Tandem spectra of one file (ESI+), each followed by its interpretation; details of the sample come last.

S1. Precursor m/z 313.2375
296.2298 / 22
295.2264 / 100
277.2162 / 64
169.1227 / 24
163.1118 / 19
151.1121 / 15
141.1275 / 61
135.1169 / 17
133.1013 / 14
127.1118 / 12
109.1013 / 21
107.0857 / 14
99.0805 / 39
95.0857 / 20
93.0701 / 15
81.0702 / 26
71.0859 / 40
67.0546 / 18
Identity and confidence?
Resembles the [M+H]+ spectrum of FA 18:2;O (m/z 297.2424); the precursor differs by +O. So [M+H]+ of C18H32O4. Reads as an extra oxygen (hydroxylated or oxidized form). The formula is firmer than the structure. RT = 254 s.
Peak formulas, by exact mass: 67.0546: C5H7+; 71.0859: C5H11+; 81.0702: C6H9+; 93.0701: C7H9+; 95.0857: C7H11+; 99.0805: C6H11O+; 107.0857: C8H11+; 109.1013: C8H13+; 127.1118: C8H15O+; 133.1013: C10H13+; 135.1169: C10H15+; 151.1121: C10H15O+; 163.1118: C11H15O+; 169.1227: C10H17O2+; 277.2162: C18H29O2+; 295.2264: C18H31O3+

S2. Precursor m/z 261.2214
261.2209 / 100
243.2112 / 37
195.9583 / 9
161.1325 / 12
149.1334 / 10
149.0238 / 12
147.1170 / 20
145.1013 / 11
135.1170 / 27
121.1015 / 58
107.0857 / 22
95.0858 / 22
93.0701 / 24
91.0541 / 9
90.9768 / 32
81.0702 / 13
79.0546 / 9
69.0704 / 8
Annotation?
Composition C18H29O+; not identified further. Estimated probability 1.00. RT = 254 s.
Peak formulas, by exact mass: 69.0704: C5H9+; 79.0546: C6H7+; 81.0702: C6H9+; 91.0541: C7H7+; 93.0701: C7H9+; 95.0858: C7H11+; 107.0857: C8H11+; 121.1015: C9H13+; 135.1170: C10H15+; 145.1013: C11H13+; 147.1170: C11H15+; 149.1334: C11H17+; 161.1325: C12H17+; 243.2112: C18H27+; 261.2209: C18H29O+ (precursor)

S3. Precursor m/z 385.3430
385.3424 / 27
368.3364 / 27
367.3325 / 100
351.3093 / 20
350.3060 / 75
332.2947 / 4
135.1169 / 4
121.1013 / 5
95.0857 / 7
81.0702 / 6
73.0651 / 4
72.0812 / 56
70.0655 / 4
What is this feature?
C22H45N2O3+; most likely C22H44N2O3 as [M+H]+. No structure assigned. Estimated probability 0.98. RT = 254 s.
Peak formulas, by exact mass: 70.0655: C4H8N+; 72.0812: C4H10N+; 73.0651: C4H9O+; 81.0702: C6H9+; 95.0857: C7H11+; 121.1013: C9H13+; 135.1169: C10H15+; 332.2947: C22H38NO+; 350.3060: C22H40NO2+; 367.3325: C22H43N2O2+; 385.3424: C22H45N2O3+ (precursor)

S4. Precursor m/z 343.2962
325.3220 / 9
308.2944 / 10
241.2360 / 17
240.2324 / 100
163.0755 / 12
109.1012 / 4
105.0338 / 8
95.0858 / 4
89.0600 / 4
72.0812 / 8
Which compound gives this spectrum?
Composition C19H39N2O3+; not identified further. Likely class: Carboxylic acids and derivatives. Estimated probability 1.00. RT = 257 s.
Peak formulas, by exact mass: 72.0812: C4H10N+; 95.0858: C7H11+; 105.0338: C7H5O+; 109.1012: C8H13+; 163.0755: C10H11O2+; 240.2324: C15H30NO+

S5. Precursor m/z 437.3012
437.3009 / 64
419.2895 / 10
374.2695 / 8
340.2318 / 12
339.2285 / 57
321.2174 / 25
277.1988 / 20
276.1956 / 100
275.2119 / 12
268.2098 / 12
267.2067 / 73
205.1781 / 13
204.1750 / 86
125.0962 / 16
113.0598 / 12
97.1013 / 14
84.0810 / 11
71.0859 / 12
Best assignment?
Tentative composition C24H41N2O5+. Estimated probability 0.64. RT = 258 s.
Peak formulas, by exact mass: 71.0859: C5H11+; 84.0810: C5H10N+; 97.1013: C7H13+; 113.0598: C6H9O2+; 125.0962: C8H13O+; 204.1750: C14H22N+; 267.2067: C15H27N2O2+; 275.2119: C17H27N2O+; 276.1956: C17H26NO2+; 321.2174: C18H29N2O3+; 339.2285: C18H31N2O4+; 374.2695: C23H36NO3+; 419.2895: C24H39N2O4+; 437.3009: C24H41N2O5+ (precursor)

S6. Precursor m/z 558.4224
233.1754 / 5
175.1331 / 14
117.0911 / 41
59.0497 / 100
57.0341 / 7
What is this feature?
PPG (9), CC(O)COC(C)COC(C)COC(C)COC(C)COC(C)COC(C)COC(C)COC(C)CO; C27H56O10, [M+NH4]+. No standard was run. Likely class: Organooxygen compounds. Estimated probability 0.97. RT = 258 s.
Peak formulas, by exact mass: 57.0341: C3H5O+; 59.0497: C3H7O+; 117.0911: C6H13O2+; 175.1331: C9H19O3+; 233.1754: C12H25O4+
Structure candidates for C27H56O10 [M+NH4]+, most likely first: PPG (9), CC(O)COC(C)COC(C)COC(C)COC(C)COC(C)COC(C)COC(C)COC(C)CO, p=0.97; none of these, p=0.03

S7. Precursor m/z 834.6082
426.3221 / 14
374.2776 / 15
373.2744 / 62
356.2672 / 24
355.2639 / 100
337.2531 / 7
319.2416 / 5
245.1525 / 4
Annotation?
Composition C48H84NO10+; not identified further. Estimated probability 0.95. RT = 260 s.
Peak formulas, by exact mass: 245.1525: C16H21O2+; 319.2416: C24H31+; 337.2531: C24H33O+; 355.2639: C24H35O2+; 373.2744: C24H37O3+; 426.3221: C24H44NO5+

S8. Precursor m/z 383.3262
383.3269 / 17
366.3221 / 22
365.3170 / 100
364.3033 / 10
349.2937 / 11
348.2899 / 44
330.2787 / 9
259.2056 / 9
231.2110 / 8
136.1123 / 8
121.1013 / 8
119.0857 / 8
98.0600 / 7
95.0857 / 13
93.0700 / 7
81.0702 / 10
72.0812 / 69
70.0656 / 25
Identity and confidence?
C22H43N2O3+; most likely C22H42N2O3 as [M+H]+. No structure assigned. Estimated probability 0.95. RT = 263 s.
Peak formulas, by exact mass: 70.0656: C4H8N+; 72.0812: C4H10N+; 81.0702: C6H9+; 93.0700: C7H9+; 95.0857: C7H11+; 98.0600: C5H8NO+; 119.0857: C9H11+; 121.1013: C9H13+; 136.1123: C9H14N+; 330.2787: C22H36NO+; 348.2899: C22H38NO2+; 365.3170: C22H41N2O2+; 383.3269: C22H43N2O3+ (precursor)

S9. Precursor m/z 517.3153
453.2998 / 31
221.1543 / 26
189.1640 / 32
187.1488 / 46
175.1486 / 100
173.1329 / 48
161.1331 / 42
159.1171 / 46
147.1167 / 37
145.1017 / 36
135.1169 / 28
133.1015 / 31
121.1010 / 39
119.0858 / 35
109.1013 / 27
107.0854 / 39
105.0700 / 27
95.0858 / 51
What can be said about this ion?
Level 3: related to the [M+H]+ ion of ilexgeninA, CC1CCC2(C(=O)O)CCC3(C)C(=CCC4C5(C)CCC(O)C(C)(C(=O)O)C5CCC43C)C2C1(C)O, with +O -H2 (+13.9793 Da). Likely C30H44O7, observed as [M+H]+. Likely change: CH2 oxidized to a carbonyl. The formula is firmer than the structure. RT = 263 s.
Peak formulas, by exact mass: 95.0858: C7H11+; 105.0700: C8H9+; 107.0854: C8H11+; 109.1013: C8H13+; 119.0858: C9H11+; 121.1010: C9H13+; 133.1015: C10H13+; 135.1169: C10H15+; 145.1017: C11H13+; 147.1167: C11H15+; 159.1171: C12H15+; 161.1331: C12H17+; 173.1329: C13H17+; 175.1486: C13H19+; 187.1488: C14H19+; 189.1640: C14H21+; 221.1543: C14H21O2+; 453.2998: C29H41O4+

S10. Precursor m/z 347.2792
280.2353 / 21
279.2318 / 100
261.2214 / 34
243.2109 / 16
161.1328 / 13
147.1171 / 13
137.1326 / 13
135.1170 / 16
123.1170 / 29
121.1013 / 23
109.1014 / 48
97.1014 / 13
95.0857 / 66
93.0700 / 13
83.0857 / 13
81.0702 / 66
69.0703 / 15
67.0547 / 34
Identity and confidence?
C19H39O5+; most likely C19H38O5 as [M+H]+. No structure assigned. Likely class: Fatty Acyls. Estimated probability 0.99. RT = 266 s.
Peak formulas, by exact mass: 67.0547: C5H7+; 69.0703: C5H9+; 81.0702: C6H9+; 83.0857: C6H11+; 93.0700: C7H9+; 95.0857: C7H11+; 97.1014: C7H13+; 109.1014: C8H13+; 121.1013: C9H13+; 123.1170: C9H15+; 135.1170: C10H15+; 137.1326: C10H17+; 147.1171: C11H15+; 161.1328: C12H17+; 243.2109: C18H27+; 261.2214: C18H29O+; 279.2318: C18H31O2+
Structure candidates for C19H38O5 [M+H]+, most likely first: methyl 9,10,18-trihydroxyoctadecanoate, COC(=O)CCCCCCCC(O)C(O)CCCCCCCCO, p=0.04; 9,18-dihydroxy-10-methoxyoctadecanoic acid, COC(CCCCCCCCO)C(O)CCCCCCCC(=O)O, p=0.04; 10,18-dihydroxy-9-methoxyoctadecanoic acid, COC(CCCCCCCC(=O)O)C(O)CCCCCCCCO, p=0.04; none of these, p=0.88

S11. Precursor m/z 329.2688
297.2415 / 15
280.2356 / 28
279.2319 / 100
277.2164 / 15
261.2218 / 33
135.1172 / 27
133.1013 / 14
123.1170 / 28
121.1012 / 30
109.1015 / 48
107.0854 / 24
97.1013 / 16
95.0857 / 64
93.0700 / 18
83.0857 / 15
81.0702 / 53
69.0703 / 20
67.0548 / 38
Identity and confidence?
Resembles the [M+H-H2O]+ spectrum of FA 18:1;O methyl ester (m/z 295.2632); the precursor differs by +H2O2. That gives C19H37O4+. Treat the relationship as a lead only. RT = 266 s.
Peak formulas, by exact mass: 67.0548: C5H7+; 69.0703: C5H9+; 81.0702: C6H9+; 83.0857: C6H11+; 93.0700: C7H9+; 95.0857: C7H11+; 97.1013: C7H13+; 107.0854: C8H11+; 109.1015: C8H13+; 121.1012: C9H13+; 123.1170: C9H15+; 133.1013: C10H13+; 135.1172: C10H15+; 279.2319: C18H31O2+; 297.2415: C18H33O3+

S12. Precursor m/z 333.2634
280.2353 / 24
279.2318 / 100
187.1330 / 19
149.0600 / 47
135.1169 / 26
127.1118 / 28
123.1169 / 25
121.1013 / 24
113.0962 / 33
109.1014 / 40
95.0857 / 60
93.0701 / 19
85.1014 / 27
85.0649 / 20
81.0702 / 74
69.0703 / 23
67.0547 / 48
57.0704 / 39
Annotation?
Level 3: related to FA 18:1;O2, with +H2O (+18.0106 Da). Ion formula C18H37O5+. Reads as water added: a hydrated form, or a less dehydrated ion of the same compound. The scaffold is a hypothesis. RT = 267 s.
Peak formulas, by exact mass: 57.0704: C4H9+; 67.0547: C5H7+; 69.0703: C5H9+; 81.0702: C6H9+; 85.0649: C5H9O+; 85.1014: C6H13+; 93.0701: C7H9+; 95.0857: C7H11+; 109.1014: C8H13+; 113.0962: C7H13O+; 121.1013: C9H13+; 123.1169: C9H15+; 127.1118: C8H15O+; 135.1169: C10H15+; 187.1330: C10H19O3+; 279.2318: C18H31O2+

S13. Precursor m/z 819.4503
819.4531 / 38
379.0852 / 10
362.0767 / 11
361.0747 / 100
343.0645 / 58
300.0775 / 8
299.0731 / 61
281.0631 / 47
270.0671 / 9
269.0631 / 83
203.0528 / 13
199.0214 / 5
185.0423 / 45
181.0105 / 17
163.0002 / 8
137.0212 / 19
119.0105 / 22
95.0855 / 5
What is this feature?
C42H68NaO14+; most likely C42H68O14 as [M+Na]+. No structure assigned. Likely class: Prenol lipids. Estimated probability 0.99. RT = 267 s.
Peak formulas, by exact mass: 95.0855: C7H11+; 119.0105: C5H4NaO2+; 137.0212: C5H6NaO3+; 163.0002: C6H4NaO4+; 181.0105: C6H6NaO5+; 185.0423: C6H10NaO5+; 199.0214: C6H8NaO6+; 203.0528: C6H12NaO6+; 269.0631: C10H14NaO7+; 281.0631: C11H14NaO7+; 299.0731: C11H16NaO8+; 361.0747: C12H18NaO11+; 379.0852: C12H20NaO12+; 819.4531: C42H68NaO14+ (precursor)
Structure candidates for C42H68O14 [M+Na]+, most likely first: Soyasaponin III, CC1(C)CC(O)C2(C)CCC3(C)C(=CCC4C5(C)CCC(OC6OC(C(=O)O)C(O)C(O)C6OC6OC(CO)C(O)C(O)C6O)C(C)(CO)C5CCC43C)C2C1, p=0.47; CC1(C)CCC2(CO)C(O)CC3(C)C(=CCC4C5(C)CCC(OC6OC(C(=O)O)C(O)C(O)C6OC6OC(CO)C(O)C(O)C6O)C(C)(C)C5CCC43C)C2C1, p=0.05; CC1(C)CCC2(C(=O)O)CCC3(C)C(CCC4C5(C)CCCC(C)(OC6OC(C(=O)O)C(O)C(O)C6OC6OC(CO)C(O)C(O)C6O)C5CCC43C)C2(C)C1, p=0.04; none of these, p=0.44

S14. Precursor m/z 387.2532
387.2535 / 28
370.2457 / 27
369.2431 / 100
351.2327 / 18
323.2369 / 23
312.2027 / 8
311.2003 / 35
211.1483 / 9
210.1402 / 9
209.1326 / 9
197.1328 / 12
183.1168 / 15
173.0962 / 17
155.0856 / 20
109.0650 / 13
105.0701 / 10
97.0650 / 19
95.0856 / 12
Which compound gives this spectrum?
Composition C24H35O4+; not identified further. Likely class: Steroids and steroid derivatives. Estimated probability 1.00. RT = 268 s.
Peak formulas, by exact mass: 95.0856: C7H11+; 97.0650: C6H9O+; 105.0701: C8H9+; 109.0650: C7H9O+; 155.0856: C12H11+; 173.0962: C12H13O+; 183.1168: C14H15+; 197.1328: C15H17+; 209.1326: C16H17+; 211.1483: C16H19+; 311.2003: C21H27O2+; 323.2369: C23H31O+; 351.2327: C24H31O2+; 369.2431: C24H33O3+; 387.2535: C24H35O4+ (precursor)

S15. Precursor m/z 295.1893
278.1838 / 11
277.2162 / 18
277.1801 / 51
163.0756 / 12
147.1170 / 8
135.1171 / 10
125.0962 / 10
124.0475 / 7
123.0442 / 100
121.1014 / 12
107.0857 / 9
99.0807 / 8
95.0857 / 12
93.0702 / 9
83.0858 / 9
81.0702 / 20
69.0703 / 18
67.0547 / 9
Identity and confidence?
C17H27O4+; most likely C17H26O4 as [M+H]+. No structure assigned. Estimated probability 0.89. RT = 268 s.
Peak formulas, by exact mass: 67.0547: C5H7+; 69.0703: C5H9+; 81.0702: C6H9+; 83.0858: C6H11+; 93.0702: C7H9+; 95.0857: C7H11+; 99.0807: C6H11O+; 107.0857: C8H11+; 121.1014: C9H13+; 123.0442: C7H7O2+; 125.0962: C8H13O+; 135.1171: C10H15+; 147.1170: C11H15+; 163.0756: C10H11O2+; 277.1801: C17H25O3+
Structure candidates for C17H26O4 [M+H]+, most likely first: O=C(O)CCCCCCCCCCc1cc(O)cc(O)c1 (in silico), p=0.17; 11-(3,4-dihydroxyphenyl)undecanoic acid, O=C(O)CCCCCCCCCCc1ccc(O)c(O)c1, p=0.08; none of these, p=0.75

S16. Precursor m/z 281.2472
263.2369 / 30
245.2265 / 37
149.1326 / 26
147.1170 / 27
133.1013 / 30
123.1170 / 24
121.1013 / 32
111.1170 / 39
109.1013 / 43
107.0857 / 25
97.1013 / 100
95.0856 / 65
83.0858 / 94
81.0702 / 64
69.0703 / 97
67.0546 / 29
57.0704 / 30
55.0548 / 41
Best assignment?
Composition C18H33O2+; not identified further. Likely class: Fatty Acyls. Estimated probability 1.00. RT = 269 s.
Peak formulas, by exact mass: 55.0548: C4H7+; 57.0704: C4H9+; 67.0546: C5H7+; 69.0703: C5H9+; 81.0702: C6H9+; 83.0858: C6H11+; 95.0856: C7H11+; 97.1013: C7H13+; 107.0857: C8H11+; 109.1013: C8H13+; 111.1170: C8H15+; 121.1013: C9H13+; 123.1170: C9H15+; 133.1013: C10H13+; 147.1170: C11H15+; 149.1326: C11H17+; 245.2265: C18H29+; 263.2369: C18H31O+

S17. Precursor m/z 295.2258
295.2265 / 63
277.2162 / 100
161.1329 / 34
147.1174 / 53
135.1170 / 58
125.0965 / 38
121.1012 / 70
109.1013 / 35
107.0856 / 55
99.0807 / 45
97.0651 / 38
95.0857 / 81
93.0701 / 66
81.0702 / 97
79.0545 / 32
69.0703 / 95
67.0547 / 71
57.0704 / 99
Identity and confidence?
Composition C18H31O3+; not identified further. Estimated probability 1.00. RT = 270 s.
Peak formulas, by exact mass: 57.0704: C4H9+; 67.0547: C5H7+; 69.0703: C5H9+; 79.0545: C6H7+; 81.0702: C6H9+; 93.0701: C7H9+; 95.0857: C7H11+; 97.0651: C6H9O+; 99.0807: C6H11O+; 107.0856: C8H11+; 109.1013: C8H13+; 121.1012: C9H13+; 125.0965: C8H13O+; 135.1170: C10H15+; 147.1174: C11H15+; 161.1329: C12H17+; 277.2162: C18H29O2+; 295.2265: C18H31O3+ (precursor)

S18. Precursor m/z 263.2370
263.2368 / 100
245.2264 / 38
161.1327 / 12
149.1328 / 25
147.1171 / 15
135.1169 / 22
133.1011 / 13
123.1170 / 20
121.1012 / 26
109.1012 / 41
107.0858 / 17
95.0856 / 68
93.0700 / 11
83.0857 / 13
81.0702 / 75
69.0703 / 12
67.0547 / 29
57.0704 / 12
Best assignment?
Composition C18H31O+; not identified further. Likely class: Fatty Acyls. Estimated probability 1.00. RT = 271 s.
Peak formulas, by exact mass: 57.0704: C4H9+; 67.0547: C5H7+; 69.0703: C5H9+; 81.0702: C6H9+; 83.0857: C6H11+; 93.0700: C7H9+; 95.0856: C7H11+; 107.0858: C8H11+; 109.1012: C8H13+; 121.1012: C9H13+; 123.1170: C9H15+; 133.1011: C10H13+; 135.1169: C10H15+; 147.1171: C11H15+; 149.1328: C11H17+; 161.1327: C12H17+; 245.2264: C18H29+; 263.2368: C18H31O+ (precursor)

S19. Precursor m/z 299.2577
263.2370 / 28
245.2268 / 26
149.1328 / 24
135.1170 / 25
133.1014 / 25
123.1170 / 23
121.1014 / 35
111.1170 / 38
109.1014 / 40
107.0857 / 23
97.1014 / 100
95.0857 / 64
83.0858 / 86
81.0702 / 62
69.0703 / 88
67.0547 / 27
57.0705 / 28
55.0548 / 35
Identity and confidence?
Composition C18H35O3+; not identified further. Estimated probability 1.00. RT = 271 s.
Peak formulas, by exact mass: 55.0548: C4H7+; 57.0705: C4H9+; 67.0547: C5H7+; 69.0703: C5H9+; 81.0702: C6H9+; 83.0858: C6H11+; 95.0857: C7H11+; 97.1014: C7H13+; 107.0857: C8H11+; 109.1014: C8H13+; 111.1170: C8H15+; 121.1014: C9H13+; 123.1170: C9H15+; 133.1014: C10H13+; 135.1170: C10H15+; 149.1328: C11H17+; 245.2268: C18H29+; 263.2370: C18H31O+

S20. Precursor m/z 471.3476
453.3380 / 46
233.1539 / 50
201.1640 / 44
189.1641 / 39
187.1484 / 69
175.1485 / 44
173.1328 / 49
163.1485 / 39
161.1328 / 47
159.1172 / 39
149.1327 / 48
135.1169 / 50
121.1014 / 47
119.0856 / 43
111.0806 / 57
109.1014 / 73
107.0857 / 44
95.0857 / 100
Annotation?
C30H47O4+; most likely C30H46O4 as [M+H]+. No structure assigned. Likely class: Prenol lipids. Estimated probability 0.79. RT = 272 s.
Peak formulas, by exact mass: 95.0857: C7H11+; 107.0857: C8H11+; 109.1014: C8H13+; 111.0806: C7H11O+; 119.0856: C9H11+; 121.1014: C9H13+; 135.1169: C10H15+; 149.1327: C11H17+; 159.1172: C12H15+; 161.1328: C12H17+; 163.1485: C12H19+; 173.1328: C13H17+; 175.1485: C13H19+; 187.1484: C14H19+; 189.1641: C14H21+; 201.1640: C15H21+; 233.1539: C15H21O2+; 453.3380: C30H45O3+

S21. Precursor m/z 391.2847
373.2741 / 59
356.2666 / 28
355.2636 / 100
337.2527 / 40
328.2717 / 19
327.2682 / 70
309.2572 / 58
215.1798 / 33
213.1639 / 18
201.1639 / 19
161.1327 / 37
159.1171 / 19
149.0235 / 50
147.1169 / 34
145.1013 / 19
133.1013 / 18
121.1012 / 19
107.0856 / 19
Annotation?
12-Ketolithocholic acid, C24H38O4, [M+H]+, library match (level 2). SMILES CC(CCC(=O)O)C1CCC2C3CCC4CC(O)CCC4(C)C3CC(=O)C12C. Class: Steroids and steroid derivatives. RT = 272 s.
Peak formulas, by exact mass: 107.0856: C8H11+; 121.1012: C9H13+; 133.1013: C10H13+; 145.1013: C11H13+; 147.1169: C11H15+; 159.1171: C12H15+; 161.1327: C12H17+; 201.1639: C15H21+; 213.1639: C16H21+; 215.1798: C16H23+; 309.2572: C23H33+; 327.2682: C23H35O+; 337.2527: C24H33O+; 355.2636: C24H35O2+; 373.2741: C24H37O3+

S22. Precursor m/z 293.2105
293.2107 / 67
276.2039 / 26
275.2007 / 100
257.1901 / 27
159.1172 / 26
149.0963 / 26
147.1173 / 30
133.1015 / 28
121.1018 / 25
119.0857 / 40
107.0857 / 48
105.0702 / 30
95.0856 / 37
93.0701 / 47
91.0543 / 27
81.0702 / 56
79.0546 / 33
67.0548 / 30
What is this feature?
Composition C18H29O3+; not identified further. Likely class: Fatty Acyls. Estimated probability 1.00. RT = 273 s.
Peak formulas, by exact mass: 67.0548: C5H7+; 79.0546: C6H7+; 81.0702: C6H9+; 91.0543: C7H7+; 93.0701: C7H9+; 95.0856: C7H11+; 105.0702: C8H9+; 107.0857: C8H11+; 119.0857: C9H11+; 121.1018: C9H13+; 133.1015: C10H13+; 147.1173: C11H15+; 149.0963: C10H13O+; 159.1172: C12H15+; 257.1901: C18H25O+; 275.2007: C18H27O2+; 293.2107: C18H29O3+ (precursor)

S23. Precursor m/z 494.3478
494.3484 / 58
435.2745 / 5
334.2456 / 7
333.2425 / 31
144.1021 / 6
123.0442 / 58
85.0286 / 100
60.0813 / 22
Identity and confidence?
acylcarnitine; CAR 21:4;O2; C28H47NO6; [M+H]+. Only the carbons, unsaturation and extra oxygens of the chain are known. RT = 275 s.
Peak formulas, by exact mass: 60.0813: C3H10N+; 85.0286: C4H5O2+; 123.0442: C7H7O2+; 144.1021: C7H14NO2+; 333.2425: C21H33O3+; 435.2745: C25H39O6+; 494.3484: C28H48NO6+ (precursor)

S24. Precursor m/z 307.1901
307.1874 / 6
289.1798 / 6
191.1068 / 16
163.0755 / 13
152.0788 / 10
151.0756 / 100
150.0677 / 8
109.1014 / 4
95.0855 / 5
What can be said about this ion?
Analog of 5'-Carboxy-alpha-chromanol (Cc1c(C)c2c(c(C)c1O)CCC(C)(CCCC(C)C(=O)O)O2); mass difference -14.0157, -CH2. Likely C18H26O4, observed as [M+H]+. Treat the relationship as a lead only. RT = 276 s.
Peak formulas, by exact mass: 95.0855: C7H11+; 109.1014: C8H13+; 151.0756: C9H11O2+; 163.0755: C10H11O2+; 191.1068: C12H15O2+; 289.1798: C18H25O3+; 307.1874: C18H27O4+ (precursor)

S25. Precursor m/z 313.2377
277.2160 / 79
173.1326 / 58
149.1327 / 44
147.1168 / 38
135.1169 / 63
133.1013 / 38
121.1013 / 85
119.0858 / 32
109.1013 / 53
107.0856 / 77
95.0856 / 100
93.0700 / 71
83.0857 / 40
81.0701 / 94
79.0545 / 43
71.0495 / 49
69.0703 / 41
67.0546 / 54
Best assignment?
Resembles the [M+H]+ spectrum of FA 18:2;O (m/z 297.2424); the precursor differs by +O. So [M+H]+ of C18H32O4. Likely change: an extra oxygen (hydroxylated or oxidized form). Treat the relationship as a lead only. RT = 276 s.
Peak formulas, by exact mass: 67.0546: C5H7+; 69.0703: C5H9+; 71.0495: C4H7O+; 79.0545: C6H7+; 81.0701: C6H9+; 83.0857: C6H11+; 93.0700: C7H9+; 95.0856: C7H11+; 107.0856: C8H11+; 109.1013: C8H13+; 119.0858: C9H11+; 121.1013: C9H13+; 133.1013: C10H13+; 135.1169: C10H15+; 147.1168: C11H15+; 149.1327: C11H17+; 277.2160: C18H29O2+

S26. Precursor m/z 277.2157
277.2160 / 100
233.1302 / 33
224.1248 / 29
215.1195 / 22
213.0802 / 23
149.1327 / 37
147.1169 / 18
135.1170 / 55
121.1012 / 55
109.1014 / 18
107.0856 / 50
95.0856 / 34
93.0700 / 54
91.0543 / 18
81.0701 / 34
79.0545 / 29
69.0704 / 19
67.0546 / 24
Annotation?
Composition C18H29O2+; not identified further. Estimated probability 1.00. RT = 276 s.
Peak formulas, by exact mass: 67.0546: C5H7+; 69.0704: C5H9+; 79.0545: C6H7+; 81.0701: C6H9+; 91.0543: C7H7+; 93.0700: C7H9+; 95.0856: C7H11+; 107.0856: C8H11+; 109.1014: C8H13+; 121.1012: C9H13+; 135.1170: C10H15+; 147.1169: C11H15+; 149.1327: C11H17+; 277.2160: C18H29O2+ (precursor)

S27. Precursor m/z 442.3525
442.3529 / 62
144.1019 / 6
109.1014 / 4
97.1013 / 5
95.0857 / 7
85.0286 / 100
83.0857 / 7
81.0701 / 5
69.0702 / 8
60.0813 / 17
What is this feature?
Level 3: CAR 18:1;O | C25H47NO5 | [M+H]+. RT = 277 s.
Peak formulas, by exact mass: 60.0813: C3H10N+; 69.0702: C5H9+; 81.0701: C6H9+; 83.0857: C6H11+; 85.0286: C4H5O2+; 95.0857: C7H11+; 97.1013: C7H13+; 109.1014: C8H13+; 144.1019: C7H14NO2+; 442.3529: C25H48NO5+ (precursor)

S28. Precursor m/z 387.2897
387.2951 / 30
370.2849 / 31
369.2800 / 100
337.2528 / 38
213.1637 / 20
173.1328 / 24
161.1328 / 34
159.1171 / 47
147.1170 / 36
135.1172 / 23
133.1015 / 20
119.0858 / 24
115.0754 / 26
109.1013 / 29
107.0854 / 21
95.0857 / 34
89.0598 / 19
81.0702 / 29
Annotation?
Composition C25H39O3+; not identified further. Likely class: Steroids and steroid derivatives. Estimated probability 1.00. RT = 278 s.
Peak formulas, by exact mass: 81.0702: C6H9+; 95.0857: C7H11+; 107.0854: C8H11+; 109.1013: C8H13+; 115.0754: C6H11O2+; 119.0858: C9H11+; 133.1015: C10H13+; 135.1172: C10H15+; 147.1170: C11H15+; 159.1171: C12H15+; 161.1328: C12H17+; 173.1328: C13H17+; 213.1637: C16H21+; 337.2528: C24H33O+; 369.2800: C25H37O2+

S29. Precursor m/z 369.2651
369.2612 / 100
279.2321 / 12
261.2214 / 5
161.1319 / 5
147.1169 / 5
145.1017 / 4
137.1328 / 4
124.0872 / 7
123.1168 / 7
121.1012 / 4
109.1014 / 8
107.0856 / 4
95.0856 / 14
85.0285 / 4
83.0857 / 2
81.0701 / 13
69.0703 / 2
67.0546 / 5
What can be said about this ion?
Level 3: related to MG 18:3, with +O (+15.9949 Da). So [M+H]+ of C21H36O5. Treat the relationship as a lead only. RT = 279 s.
Peak formulas, by exact mass: 67.0546: C5H7+; 69.0703: C5H9+; 81.0701: C6H9+; 83.0857: C6H11+; 95.0856: C7H11+; 107.0856: C8H11+; 109.1014: C8H13+; 121.1012: C9H13+; 123.1168: C9H15+; 137.1328: C10H17+; 145.1017: C11H13+; 147.1169: C11H15+; 161.1319: C12H17+; 261.2214: C18H29O+; 369.2612: C21H37O5+ (precursor)

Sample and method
Source: Mus musculus
Instrument: QExactive
Study design: Male DBA/2J mice were treated chronically with paroxetine, an SSRI antidepressant, or vehicle for two weeks. Fecal pellets were collected after 1 and 2 weeks to test how the drug changes the fecal metabolome, especially bile acids.
Preparation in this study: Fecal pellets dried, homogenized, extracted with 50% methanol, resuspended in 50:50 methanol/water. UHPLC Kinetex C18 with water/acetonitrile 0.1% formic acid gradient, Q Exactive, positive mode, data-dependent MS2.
Time: 2 weeks
Material: feces
Strain: DBA/2J
Dataset: Mouse Paroxetine administration
